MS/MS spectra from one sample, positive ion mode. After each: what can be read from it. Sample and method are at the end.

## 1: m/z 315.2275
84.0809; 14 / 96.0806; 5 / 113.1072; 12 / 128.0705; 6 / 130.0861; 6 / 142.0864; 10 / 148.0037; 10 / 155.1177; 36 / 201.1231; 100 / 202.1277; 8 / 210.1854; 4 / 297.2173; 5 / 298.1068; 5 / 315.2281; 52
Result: Ion C16H31N2O4+, likely [M+H]+ of C16H30N2O4; structure open. Confidence 0.97. Observed at 135 s.
Possible structures for C16H30N2O4 [M+H]+ (probability): CCCCCC(=O)CCNCCCCC(NC(C)=O)C(=O)O (in silico): 0.15; not listed: 0.85

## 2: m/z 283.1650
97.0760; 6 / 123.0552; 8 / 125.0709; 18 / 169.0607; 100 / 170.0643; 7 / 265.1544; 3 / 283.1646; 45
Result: Level 4: C14H22N2O4 | [M+H]+. Observed at 135 s.

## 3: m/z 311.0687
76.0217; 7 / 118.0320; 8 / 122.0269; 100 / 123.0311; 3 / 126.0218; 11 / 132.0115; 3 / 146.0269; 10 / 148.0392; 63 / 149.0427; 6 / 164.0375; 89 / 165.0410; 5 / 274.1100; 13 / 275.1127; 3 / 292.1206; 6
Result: Ion C13H15N2O5S+, likely [M+H]+ of C13H14N2O5S; structure open. Confidence 0.97. Observed at 136 s.

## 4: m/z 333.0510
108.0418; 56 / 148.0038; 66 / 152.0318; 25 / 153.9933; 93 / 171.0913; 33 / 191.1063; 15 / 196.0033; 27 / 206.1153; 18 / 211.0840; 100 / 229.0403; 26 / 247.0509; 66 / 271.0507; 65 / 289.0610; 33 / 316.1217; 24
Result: Ion C13H14N2NaO5S+, likely [M+Na]+ of C13H14N2O5S; structure open. Confidence 0.93. Observed at 136 s.

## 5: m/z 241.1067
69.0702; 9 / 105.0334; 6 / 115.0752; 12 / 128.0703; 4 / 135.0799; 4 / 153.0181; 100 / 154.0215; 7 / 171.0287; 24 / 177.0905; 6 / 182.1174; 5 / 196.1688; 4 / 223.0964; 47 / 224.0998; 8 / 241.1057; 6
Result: Ion C12H17O5+, likely [M+H]+ of C12H16O5; structure open. Confidence 0.96. Observed at 136 s.

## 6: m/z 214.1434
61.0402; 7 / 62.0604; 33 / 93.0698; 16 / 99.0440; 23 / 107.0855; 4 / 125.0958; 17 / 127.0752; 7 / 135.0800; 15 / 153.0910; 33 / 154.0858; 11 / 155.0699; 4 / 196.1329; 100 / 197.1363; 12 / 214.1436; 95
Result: Ion formula C11H20NO3+; adduct and structure open. Confidence 1.00. Observed at 136 s.

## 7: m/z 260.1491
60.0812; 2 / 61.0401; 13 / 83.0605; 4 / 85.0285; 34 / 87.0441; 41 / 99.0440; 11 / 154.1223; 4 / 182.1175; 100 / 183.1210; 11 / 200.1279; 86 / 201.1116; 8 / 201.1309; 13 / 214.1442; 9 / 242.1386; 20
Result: Ion formula C12H22NO5+; adduct and structure open. Confidence 0.99. Observed at 138 s.

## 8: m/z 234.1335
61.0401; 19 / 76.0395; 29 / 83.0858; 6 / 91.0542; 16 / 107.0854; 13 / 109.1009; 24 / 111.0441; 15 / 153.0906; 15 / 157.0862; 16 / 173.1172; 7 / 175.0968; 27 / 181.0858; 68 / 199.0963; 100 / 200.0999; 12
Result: Ion formula C10H20NO5+; adduct and structure open. Confidence 1.00. Observed at 138 s.

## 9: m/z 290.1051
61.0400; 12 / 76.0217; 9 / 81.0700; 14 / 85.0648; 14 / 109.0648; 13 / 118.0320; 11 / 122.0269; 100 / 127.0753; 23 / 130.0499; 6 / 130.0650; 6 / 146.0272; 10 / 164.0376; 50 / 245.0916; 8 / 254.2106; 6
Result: Ion C12H20NO5S+, likely [M+H]+ of C12H19NO5S; structure open. Confidence 0.98. Observed at 138 s.

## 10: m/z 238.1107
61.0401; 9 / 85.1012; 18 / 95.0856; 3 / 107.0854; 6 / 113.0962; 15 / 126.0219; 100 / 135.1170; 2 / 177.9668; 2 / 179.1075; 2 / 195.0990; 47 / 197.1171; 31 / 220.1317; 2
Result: Ion C9H20NO4S+, likely [M+H]+ of C9H19NO4S; structure open. Class: Fatty Acyls. Confidence 0.98. Observed at 139 s.
Possible structures for C9H19NO4S [M+H]+ (probability): Tau-C7:0, CCCCCCC(=O)NCCS(=O)(=O)O (in silico): 0.12; not listed: 0.88

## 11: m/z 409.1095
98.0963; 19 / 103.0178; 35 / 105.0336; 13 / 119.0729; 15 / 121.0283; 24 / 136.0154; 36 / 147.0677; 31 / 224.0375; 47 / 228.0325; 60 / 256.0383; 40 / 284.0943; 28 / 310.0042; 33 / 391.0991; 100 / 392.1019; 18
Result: Ion C15H25N2O7S2+, likely [M+H]+ of C15H24N2O7S2; structure open. Confidence 0.99. Observed at 139 s.

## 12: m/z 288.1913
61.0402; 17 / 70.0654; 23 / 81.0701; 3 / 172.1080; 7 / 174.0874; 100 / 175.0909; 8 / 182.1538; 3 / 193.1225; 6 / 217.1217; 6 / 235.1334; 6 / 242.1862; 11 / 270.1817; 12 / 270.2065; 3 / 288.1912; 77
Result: Best ion formula, uncertain: C13H26N3O4+. Class: Carboxylic acids and derivatives. Confidence 0.60. Observed at 140 s.

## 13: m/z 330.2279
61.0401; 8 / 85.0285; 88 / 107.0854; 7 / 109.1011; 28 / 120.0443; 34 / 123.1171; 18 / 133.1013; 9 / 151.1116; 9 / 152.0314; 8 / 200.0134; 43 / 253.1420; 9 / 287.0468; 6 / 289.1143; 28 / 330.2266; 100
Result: acylcarnitine; CAR 10:1;O; C17H31NO5; [M+H]+. Observed at 141 s.

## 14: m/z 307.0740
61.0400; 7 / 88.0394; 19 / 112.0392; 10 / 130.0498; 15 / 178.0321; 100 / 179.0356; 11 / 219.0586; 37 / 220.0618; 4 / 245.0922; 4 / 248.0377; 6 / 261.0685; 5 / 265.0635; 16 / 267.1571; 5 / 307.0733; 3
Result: Ion C14H15N2O4S+, likely [M+H]+ of C14H14N2O4S; structure open. Confidence 0.93. Observed at 141 s.

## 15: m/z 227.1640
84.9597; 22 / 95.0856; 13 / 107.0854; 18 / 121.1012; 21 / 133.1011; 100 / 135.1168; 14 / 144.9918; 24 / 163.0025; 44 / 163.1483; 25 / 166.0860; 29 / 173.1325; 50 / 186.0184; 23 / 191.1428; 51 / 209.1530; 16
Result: Ion C13H23O3+, likely [M+H]+ of C13H22O3; structure open. Confidence 0.98. Observed at 141 s.

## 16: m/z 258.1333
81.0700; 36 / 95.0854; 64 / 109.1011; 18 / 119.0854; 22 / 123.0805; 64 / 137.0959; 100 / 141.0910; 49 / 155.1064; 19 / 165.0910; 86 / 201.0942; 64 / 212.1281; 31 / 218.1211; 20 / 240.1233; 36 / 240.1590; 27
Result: Ion C12H20NO5+, likely [M+H]+ of C12H19NO5; structure open. Class: Carboxylic acids and derivatives. Confidence 0.92. Observed at 142 s.
Possible structures for C12H19NO5 [M+H]+ (probability): O=C(O)CNC(=O)CC1(CC(=O)O)CCCCC1 (in silico): 0.13; not listed: 0.87

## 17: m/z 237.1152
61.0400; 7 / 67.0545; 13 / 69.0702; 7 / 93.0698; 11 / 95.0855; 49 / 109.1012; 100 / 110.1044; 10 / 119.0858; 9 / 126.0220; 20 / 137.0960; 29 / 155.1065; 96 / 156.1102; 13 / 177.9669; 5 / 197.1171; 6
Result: Ion C10H21O4S+, likely [M+H]+ of C10H20O4S; structure open. Confidence 0.92. Observed at 143 s.
Possible structures for C10H20O4S [M+H]+ (probability): C[S+]([O-])CCCCCCC(O)CC(=O)O (in silico): 0.07; C[S+]([O-])CCCCCC(O)CCC(=O)O (in silico): 0.04; not listed: 0.89

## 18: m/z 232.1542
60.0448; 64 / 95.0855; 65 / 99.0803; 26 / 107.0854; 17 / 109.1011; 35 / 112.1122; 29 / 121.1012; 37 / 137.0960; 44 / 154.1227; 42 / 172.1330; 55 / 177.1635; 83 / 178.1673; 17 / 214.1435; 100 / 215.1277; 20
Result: Ion formula C11H22NO4+; adduct and structure open. Confidence 1.00. Observed at 144 s.

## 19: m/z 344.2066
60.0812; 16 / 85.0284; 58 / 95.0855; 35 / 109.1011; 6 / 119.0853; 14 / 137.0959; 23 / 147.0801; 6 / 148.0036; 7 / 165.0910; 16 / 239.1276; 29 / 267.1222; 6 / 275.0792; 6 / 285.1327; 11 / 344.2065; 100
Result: [M+H]+ of CAR 10:2;O2, C17H29NO6 (rule-based lipid annotation). Only the carbons, unsaturation and extra oxygens of the chain are known. Observed at 145 s.

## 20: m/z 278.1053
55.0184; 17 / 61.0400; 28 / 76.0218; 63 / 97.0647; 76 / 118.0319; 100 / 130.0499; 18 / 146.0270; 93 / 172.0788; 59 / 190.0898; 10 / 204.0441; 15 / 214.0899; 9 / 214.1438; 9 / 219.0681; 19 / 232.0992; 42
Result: Ion C11H20NO5S+, likely [M+H]+ of C11H19NO5S; structure open. Confidence 0.97. Observed at 146 s.
Possible structures for C11H19NO5S [M+H]+ (probability): 6-(2-acetamido-2-carboxyethyl)sulfanylhexanoic acid, CC(=O)NC(CSCCCCCC(=O)O)C(=O)O: 0.12; CCCC(CC(=O)O)SCC(NC(C)=O)C(=O)O (in silico): 0.12; not listed: 0.76

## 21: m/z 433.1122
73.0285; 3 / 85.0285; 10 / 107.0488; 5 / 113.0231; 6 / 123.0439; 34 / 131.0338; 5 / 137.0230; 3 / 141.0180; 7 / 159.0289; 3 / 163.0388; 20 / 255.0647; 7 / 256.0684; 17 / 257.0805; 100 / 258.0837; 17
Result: Ion formula C21H21O10+; adduct and structure open. Class: Isoflavonoids. Confidence 1.00. Observed at 147 s.

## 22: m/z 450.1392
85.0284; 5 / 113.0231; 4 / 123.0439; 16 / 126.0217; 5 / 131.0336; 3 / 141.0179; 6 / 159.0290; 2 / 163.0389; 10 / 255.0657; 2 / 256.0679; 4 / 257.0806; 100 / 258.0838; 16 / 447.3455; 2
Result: Ion C21H24NO10+, likely [M+NH4]+ of C21H20O10; structure open. Confidence 0.98. Observed at 147 s.
Possible structures for C21H20O10 [M+NH4]+ (probability): O=C1c2ccc(O)cc2OCC1c1ccc(OC2OC(C(=O)O)C(O)C(O)C2O)cc1 (in silico): 0.18; Dihydrodaidzein 7-O-glucuronide, O=C1c2ccc(OC3OC(C(=O)O)C(O)C(O)C3O)cc2OCC1c1ccc(O)cc1: 0.11; not listed: 0.71

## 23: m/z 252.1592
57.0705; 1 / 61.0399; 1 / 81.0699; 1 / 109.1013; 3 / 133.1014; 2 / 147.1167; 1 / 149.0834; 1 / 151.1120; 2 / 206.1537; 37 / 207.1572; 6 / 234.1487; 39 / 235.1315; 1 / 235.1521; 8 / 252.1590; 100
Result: Ion C14H22NO3+, likely [M+H]+ of C14H21NO3; structure open. Confidence 0.91. Observed at 150 s.
Possible structures for C14H21NO3 [M+H]+ (probability): CC(C)CC(NCCc1ccc(O)cc1)C(=O)O: 0.10; 8-(5-hydroxy-6-methyl-2-pyridinyl)octanoic acid, Cc1nc(CCCCCCCC(=O)O)ccc1O: 0.06; 2-[(2-hydroxy-2-phenylethyl)amino]-4-methylpentanoic acid, CC(C)CC(NCC(O)c1ccccc1)C(=O)O: 0.05; not listed: 0.79

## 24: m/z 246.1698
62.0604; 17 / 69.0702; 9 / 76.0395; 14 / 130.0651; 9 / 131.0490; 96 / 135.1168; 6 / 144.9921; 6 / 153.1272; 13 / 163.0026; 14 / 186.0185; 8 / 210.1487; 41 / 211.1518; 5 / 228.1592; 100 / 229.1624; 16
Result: Ion formula C12H24NO4+; adduct and structure open. Confidence 0.98. Observed at 151 s.

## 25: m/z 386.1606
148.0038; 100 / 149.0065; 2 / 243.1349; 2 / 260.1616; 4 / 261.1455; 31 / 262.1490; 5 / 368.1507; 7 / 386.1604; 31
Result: Ion C16H29NNaO6S+, likely [M+Na]+ of C16H29NO6S; structure open. Confidence 0.98. Observed at 151 s.

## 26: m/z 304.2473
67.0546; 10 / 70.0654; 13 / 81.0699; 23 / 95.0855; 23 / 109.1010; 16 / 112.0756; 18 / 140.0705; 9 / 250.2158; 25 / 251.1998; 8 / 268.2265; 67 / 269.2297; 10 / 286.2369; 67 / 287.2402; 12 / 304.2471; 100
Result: Ion C16H34NO4+, likely [M+H]+ of C16H33NO4; structure open. Confidence 0.92. Observed at 152 s.

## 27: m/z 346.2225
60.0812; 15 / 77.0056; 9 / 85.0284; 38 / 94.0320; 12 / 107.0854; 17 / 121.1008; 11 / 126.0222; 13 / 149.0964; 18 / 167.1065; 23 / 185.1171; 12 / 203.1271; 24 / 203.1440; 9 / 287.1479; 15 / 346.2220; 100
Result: acylcarnitine; CAR 10:1;O2; C17H31NO6; [M+H]+. Observed at 152 s.

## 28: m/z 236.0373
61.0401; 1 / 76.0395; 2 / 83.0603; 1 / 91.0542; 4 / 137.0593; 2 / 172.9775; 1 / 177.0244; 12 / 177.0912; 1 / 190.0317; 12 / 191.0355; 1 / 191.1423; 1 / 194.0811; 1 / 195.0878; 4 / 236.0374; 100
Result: Ion C11H10NO3S+, likely [M+H]+ of C11H9NO3S; structure open. Confidence 0.91. Observed at 154 s.
Possible structures for C11H9NO3S [M+H]+ (probability): O=C(O)CSc1cc(O)cc2cccnc12 (in silico): 0.14; O=C(O)CSc1c(O)ccc2cccnc12 (in silico): 0.05; not listed: 0.81

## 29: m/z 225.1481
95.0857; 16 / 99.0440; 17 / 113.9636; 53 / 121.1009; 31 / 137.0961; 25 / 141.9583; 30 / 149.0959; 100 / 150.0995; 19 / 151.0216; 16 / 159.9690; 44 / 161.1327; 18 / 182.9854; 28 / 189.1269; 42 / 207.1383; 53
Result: Ion C13H21O3+, likely [M+H]+ of C13H20O3; structure open. Confidence 0.96. Observed at 155 s.

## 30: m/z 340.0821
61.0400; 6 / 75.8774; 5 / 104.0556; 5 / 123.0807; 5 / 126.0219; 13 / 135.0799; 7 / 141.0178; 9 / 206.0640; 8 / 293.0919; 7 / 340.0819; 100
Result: Ion C13H19NNaO6S+, likely [M+Na]+ of C13H19NO6S; structure open. Class: Benzene and substituted derivatives. This ion alone may not settle the call. Confidence 0.93. Observed at 155 s.

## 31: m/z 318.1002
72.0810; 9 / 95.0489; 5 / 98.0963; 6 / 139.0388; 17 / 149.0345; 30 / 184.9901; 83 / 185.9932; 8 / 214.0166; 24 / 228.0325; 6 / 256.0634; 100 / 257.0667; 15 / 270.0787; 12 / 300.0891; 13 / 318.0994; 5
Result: Ion C13H20NO6S+, likely [M+H]+ of C13H19NO6S; structure open. Confidence 1.00. Observed at 155 s.
Possible structures for C13H19NO6S [M+H]+ (probability): CCCN(CC(O)CO)S(=O)(=O)c1ccc(C(=O)O)cc1 (in silico): 0.12; not listed: 0.88

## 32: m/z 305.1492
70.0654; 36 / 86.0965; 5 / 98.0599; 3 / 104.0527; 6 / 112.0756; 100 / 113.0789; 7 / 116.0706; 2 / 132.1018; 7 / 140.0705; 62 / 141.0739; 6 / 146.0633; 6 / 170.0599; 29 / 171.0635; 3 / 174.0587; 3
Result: Ion C16H21N2O4+, likely [M+H]+ of C16H20N2O4; structure open. Class: Carboxylic acids and derivatives. Confidence 0.94. Observed at 156 s.
Possible structures for C16H20N2O4 [M+H]+ (probability): CC(=O)N1CCCC1C(=O)NC(Cc1ccccc1)C(=O)O: 0.19; CC(=O)NC(Cc1ccccc1)C(=O)N1CCCC1C(=O)O: 0.05; not listed: 0.76

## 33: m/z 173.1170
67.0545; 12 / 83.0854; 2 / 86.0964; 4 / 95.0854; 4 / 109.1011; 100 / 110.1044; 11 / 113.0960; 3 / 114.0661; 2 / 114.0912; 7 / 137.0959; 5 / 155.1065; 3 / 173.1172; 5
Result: Ion formula C9H17O3+; adduct and structure open. Confidence 1.00. Observed at 157 s.

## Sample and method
Species: Rattus norvegicus
Acquired on: Q Exactive
Preparation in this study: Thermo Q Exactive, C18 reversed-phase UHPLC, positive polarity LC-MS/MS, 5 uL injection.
This injection: material: urine; method: C18 RP-UHPLC, Q Exactive, positive mode
